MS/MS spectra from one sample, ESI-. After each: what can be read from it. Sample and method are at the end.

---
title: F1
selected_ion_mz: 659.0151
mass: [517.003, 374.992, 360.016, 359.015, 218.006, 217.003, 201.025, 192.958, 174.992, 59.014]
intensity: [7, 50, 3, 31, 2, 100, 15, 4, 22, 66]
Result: Unknown. Energy setting: 27.5.

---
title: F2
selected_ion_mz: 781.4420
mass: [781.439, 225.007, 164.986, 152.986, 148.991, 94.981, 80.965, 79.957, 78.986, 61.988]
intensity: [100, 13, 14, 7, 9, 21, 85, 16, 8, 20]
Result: Unassigned. Energy setting: 27.5.

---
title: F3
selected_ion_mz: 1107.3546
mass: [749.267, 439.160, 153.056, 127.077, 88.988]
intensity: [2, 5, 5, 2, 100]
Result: Not annotated. Energy setting: 27.5.

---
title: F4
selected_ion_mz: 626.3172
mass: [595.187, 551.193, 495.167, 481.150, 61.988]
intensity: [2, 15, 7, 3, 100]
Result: Unassigned. Energy setting: 27.5.

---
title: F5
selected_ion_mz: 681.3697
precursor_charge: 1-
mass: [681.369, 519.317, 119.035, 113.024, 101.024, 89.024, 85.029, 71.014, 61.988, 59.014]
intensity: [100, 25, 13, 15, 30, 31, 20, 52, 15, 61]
annotation: ["C32H57O15- precursor", null, "C4H7O4-", "C5H5O3-", "C4H5O3-", "C3H5O3-", "C4H5O2-", "C3H3O2-", null, "C2H3O2-"]
Result: Ion formula C32H57O15-; adduct and structure open. (p = 0.97). Energy setting: 27.5.

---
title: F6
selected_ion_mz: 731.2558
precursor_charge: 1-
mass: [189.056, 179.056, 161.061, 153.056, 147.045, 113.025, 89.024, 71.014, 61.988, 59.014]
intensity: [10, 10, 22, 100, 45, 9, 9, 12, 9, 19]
annotation: ["C11H9O3-", "C6H11O6-", "C10H9O2-", "C8H9O3-", "C9H7O2-", "C5H5O3-", "C3H5O3-", "C3H3O2-", null, "C2H3O2-"]
Result: Ion formula C36H43O16-; adduct and structure open. (p = 0.95). Energy setting: 27.5.

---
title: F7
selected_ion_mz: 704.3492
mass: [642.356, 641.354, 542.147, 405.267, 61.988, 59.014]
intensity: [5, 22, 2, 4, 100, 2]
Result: Unknown. Energy setting: 27.5.

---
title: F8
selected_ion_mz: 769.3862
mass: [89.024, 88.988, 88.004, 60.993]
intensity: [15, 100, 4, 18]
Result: Not annotated. Energy setting: 27.5.

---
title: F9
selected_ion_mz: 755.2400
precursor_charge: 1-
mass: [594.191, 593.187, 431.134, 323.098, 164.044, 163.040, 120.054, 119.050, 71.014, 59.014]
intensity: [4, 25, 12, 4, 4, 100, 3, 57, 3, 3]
annotation: [null, null, null, null, null, "C9H7O3-", null, "C8H7O-", null, null]
Result: C34H43O19-; most likely C34H44O19 as [M-H]-. No structure assigned. Class: Organooxygen compounds. (p = 0.99). Energy setting: 27.5.

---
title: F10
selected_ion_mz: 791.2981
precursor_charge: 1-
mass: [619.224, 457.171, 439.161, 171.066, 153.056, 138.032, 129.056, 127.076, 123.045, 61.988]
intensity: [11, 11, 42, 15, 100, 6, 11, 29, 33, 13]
annotation: [null, null, null, "C8H11O4-", "C8H9O3-", null, "C6H9O3-", "C7H11O2-", "C7H7O2-", null]
Result: Ion formula C35H51O20-; adduct and structure open. Class: Organooxygen compounds. (p = 0.99). Energy setting: 27.5.

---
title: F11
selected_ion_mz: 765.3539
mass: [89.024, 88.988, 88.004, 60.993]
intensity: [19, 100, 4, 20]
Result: Unassigned. Energy setting: 27.5.

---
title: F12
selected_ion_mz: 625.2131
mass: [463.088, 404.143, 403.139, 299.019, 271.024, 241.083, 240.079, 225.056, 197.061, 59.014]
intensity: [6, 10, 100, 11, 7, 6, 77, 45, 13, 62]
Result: No confident match or formula. Energy setting: 27.5.

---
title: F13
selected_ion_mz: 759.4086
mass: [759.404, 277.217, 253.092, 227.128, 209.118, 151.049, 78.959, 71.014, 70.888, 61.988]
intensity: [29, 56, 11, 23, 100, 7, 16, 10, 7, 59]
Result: Unknown. Energy setting: 27.5.

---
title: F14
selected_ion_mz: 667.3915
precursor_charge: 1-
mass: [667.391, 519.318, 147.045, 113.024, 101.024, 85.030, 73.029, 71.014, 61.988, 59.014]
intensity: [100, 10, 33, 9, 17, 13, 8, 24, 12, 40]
annotation: ["C32H59O14- precursor", "C26H47O10- loss of C6H12O4", "C9H7O2-", "C5H5O3-", "C4H5O3-", "C4H5O2-", "C3H5O2-", "C3H3O2-", null, "C2H3O2-"]
Result: Ion formula C32H59O14-; adduct and structure open. (p = 0.98). Energy setting: 27.5.

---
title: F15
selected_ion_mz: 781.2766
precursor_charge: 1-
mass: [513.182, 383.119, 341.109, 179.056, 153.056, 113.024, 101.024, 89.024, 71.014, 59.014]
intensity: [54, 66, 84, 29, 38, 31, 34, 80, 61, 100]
annotation: [null, null, null, "C6H11O6-", "C8H9O3-", "C5H5O3-", "C4H5O3-", "C3H5O3-", "C3H3O2-", "C2H3O2-"]
Result: C33H49O21-; most likely C33H50O21 as [M-H]-. No structure assigned. Class: Organooxygen compounds. (p = 0.96). Energy setting: 27.5.

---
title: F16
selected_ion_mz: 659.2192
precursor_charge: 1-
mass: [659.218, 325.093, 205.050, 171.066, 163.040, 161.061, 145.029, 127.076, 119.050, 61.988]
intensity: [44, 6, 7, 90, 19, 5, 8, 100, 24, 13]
annotation: ["C29H39O17- precursor", null, "C11H9O4-", "C8H11O4-", "C9H7O3-", "C10H9O2-", "C9H5O2-", "C7H11O2-", "C8H7O-", null]
Result: Ion formula C29H39O17-; adduct and structure open. (p = 1.00). Energy setting: 27.5.

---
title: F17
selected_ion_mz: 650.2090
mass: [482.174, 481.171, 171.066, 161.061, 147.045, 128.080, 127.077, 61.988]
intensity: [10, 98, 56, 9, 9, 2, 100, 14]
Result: Unknown. Energy setting: 27.5.

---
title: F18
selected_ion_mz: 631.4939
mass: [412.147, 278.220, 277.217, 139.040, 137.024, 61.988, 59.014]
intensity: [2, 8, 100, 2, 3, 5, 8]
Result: Unknown. Energy setting: 27.5.

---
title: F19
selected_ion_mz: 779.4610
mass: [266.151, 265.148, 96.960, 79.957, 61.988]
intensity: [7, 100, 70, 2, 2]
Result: No confident match or formula. Energy setting: 27.5.

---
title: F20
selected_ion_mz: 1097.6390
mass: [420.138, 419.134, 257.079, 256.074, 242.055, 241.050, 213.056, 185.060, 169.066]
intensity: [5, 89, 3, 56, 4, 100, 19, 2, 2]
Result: Unassigned. Energy setting: 27.5.

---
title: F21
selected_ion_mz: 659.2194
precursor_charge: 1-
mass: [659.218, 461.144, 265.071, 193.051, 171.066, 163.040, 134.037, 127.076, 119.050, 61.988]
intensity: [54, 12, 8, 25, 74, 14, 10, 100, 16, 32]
annotation: ["C29H39O17- precursor", null, null, "C10H9O4-", "C8H11O4-", "C9H7O3-", "C8H6O2-•", "C7H11O2-", "C8H7O-", null]
Result: Ion formula C29H39O17-; adduct and structure open. (p = 1.00). Energy setting: 27.5.

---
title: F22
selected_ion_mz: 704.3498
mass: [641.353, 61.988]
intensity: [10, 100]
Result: No annotation. Energy setting: 27.5.

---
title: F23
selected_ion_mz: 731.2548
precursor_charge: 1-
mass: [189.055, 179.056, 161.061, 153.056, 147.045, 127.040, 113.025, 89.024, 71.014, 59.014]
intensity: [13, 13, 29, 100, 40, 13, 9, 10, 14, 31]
annotation: ["C11H9O3-", "C6H11O6-", "C10H9O2-", "C8H9O3-", "C9H7O2-", "C6H7O3-", "C5H5O3-", "C3H5O3-", "C3H3O2-", "C2H3O2-"]
Result: Ion formula C36H43O16-; adduct and structure open. (p = 0.95). Energy setting: 27.5.

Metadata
Source given for the study: Bletilla striata
Instrument: Q Exactive
Project: Reference metabolome of Bletilla striata, several tissues, redundant spectra removed
